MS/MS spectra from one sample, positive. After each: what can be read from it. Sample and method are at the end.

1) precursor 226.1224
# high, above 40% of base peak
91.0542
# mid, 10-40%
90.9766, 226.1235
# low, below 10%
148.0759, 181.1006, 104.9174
The ion is C15H16NO+. Elutes at 303 s.
Fragment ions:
91.0542 = C7H7+
148.0759 = C9H10NO+ (loss of C6H6)
181.1006 = C14H13+ (loss of CH3NO)
226.1235 = precursor

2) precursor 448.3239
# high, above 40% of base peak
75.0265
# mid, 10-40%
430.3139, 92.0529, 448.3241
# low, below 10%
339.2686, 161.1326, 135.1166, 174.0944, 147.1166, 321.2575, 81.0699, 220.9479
Tentative composition C27H46NO2S+. Elutes at 318 s.
Fragment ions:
75.0265 = C3H7S+
81.0699 = C6H9+
92.0529 = C3H10NS+
135.1166 = C10H15+
147.1166 = C11H15+
161.1326 = C12H17+
174.0944 = C8H16NOS+
321.2575 = C24H33+
339.2686 = C24H35O+
430.3139 = C27H44NOS+ (loss of H2O)
448.3241 = precursor
Ranked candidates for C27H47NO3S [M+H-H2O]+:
CSCCNC(=O)CCC(C)C1CCC2C3C(O)CC4CC(O)CCC4(C)C3CCC12C: 0.41
CSCCNC(=O)CCC(C)C1CCC2C3CCC4CC(O)CCC4(C)C3CC(O)C12C: 0.05
none of these: 0.54

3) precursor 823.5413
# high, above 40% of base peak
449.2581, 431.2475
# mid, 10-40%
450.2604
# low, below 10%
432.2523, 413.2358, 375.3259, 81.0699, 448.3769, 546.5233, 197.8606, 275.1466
Unknown. Elutes at 308 s.

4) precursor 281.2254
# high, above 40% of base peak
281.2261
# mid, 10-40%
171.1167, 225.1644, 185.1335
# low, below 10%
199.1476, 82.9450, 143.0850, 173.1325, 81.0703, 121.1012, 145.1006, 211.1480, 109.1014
The ion is C21H29+. Elutes at 297 s.
Fragment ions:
81.0703 = C6H9+
109.1014 = C8H13+
121.1012 = C9H13+
143.0850 = C11H11+
145.1006 = C11H13+
171.1167 = C13H15+
173.1325 = C13H17+
199.1476 = C15H19+ (loss of C6H10)
211.1480 = C16H19+ (loss of C5H10)
225.1644 = C17H21+ (loss of C4H8)
281.2261 = precursor

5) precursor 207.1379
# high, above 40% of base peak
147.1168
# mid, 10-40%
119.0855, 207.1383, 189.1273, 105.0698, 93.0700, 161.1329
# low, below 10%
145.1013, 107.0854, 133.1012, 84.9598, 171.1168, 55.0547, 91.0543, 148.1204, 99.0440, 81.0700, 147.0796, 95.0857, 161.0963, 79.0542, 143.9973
The ion is C13H19O2+. Elutes at 308 s.
Fragment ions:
55.0547 = C4H7+
91.0543 = C7H7+
93.0700 = C7H9+
99.0440 = C5H7O2+
105.0698 = C8H9+
107.0854 = C8H11+
119.0855 = C9H11+ (loss of C4H8O2)
133.1012 = C10H13+ (loss of C3H6O2)
145.1013 = C11H13+ (loss of C2H6O2)
147.1168 = C11H15+ (loss of C2H4O2)
161.1329 = C12H17+ (loss of CH2O2)
171.1168 = C13H15+ (loss of 2 H2O)
189.1273 = C13H17O+ (loss of H2O)
207.1383 = precursor

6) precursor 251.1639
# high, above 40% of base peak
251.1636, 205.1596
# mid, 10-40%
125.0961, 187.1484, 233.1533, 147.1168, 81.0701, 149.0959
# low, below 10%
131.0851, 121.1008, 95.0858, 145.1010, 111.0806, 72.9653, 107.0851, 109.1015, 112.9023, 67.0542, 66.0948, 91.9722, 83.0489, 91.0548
Likely formula C15H22O3 ([M+H]+, ion C15H23O3+). Elutes at 267 s.
Fragment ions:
67.0542 = C5H7+
81.0701 = C6H9+
83.0489 = C5H7O+
91.0548 = C7H7+
95.0858 = C7H11+
107.0851 = C8H11+
109.1015 = C8H13+
111.0806 = C7H11O+
121.1008 = C9H13+
125.0961 = C8H13O+
131.0851 = C10H11+
145.1010 = C11H13+
147.1168 = C11H15+
149.0959 = C10H13O+
187.1484 = C14H19+ (loss of CH2O2 + H2O)
205.1596 = C14H21O+ (loss of CH2O2)
233.1533 = C15H21O2+ (loss of H2O)
251.1636 = precursor

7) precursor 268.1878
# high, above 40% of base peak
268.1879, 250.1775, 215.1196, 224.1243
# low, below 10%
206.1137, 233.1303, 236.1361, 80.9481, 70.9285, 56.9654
Unassigned. Elutes at 283 s.

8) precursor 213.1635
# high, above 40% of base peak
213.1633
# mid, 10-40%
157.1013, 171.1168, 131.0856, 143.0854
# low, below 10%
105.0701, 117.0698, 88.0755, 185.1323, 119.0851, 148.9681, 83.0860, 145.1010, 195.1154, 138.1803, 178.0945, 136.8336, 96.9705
The ion is C16H21+. Elutes at 271 s.
Fragment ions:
83.0860 = C6H11+
105.0701 = C8H9+
117.0698 = C9H9+ (loss of C7H12)
119.0851 = C9H11+ (loss of C7H10)
131.0856 = C10H11+ (loss of C6H10)
143.0854 = C11H11+ (loss of C5H10)
145.1010 = C11H13+ (loss of C5H8)
157.1013 = C12H13+ (loss of C4H8)
171.1168 = C13H15+ (loss of C3H6)
185.1323 = C14H17+ (loss of C2H4)
213.1633 = precursor

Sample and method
Species: Rattus
Acquired on: Q Exactive
Preparation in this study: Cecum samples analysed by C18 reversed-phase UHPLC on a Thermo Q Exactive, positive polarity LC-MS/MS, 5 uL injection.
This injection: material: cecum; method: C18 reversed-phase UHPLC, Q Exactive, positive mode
Title: SEED - Rat Cecum
Accession: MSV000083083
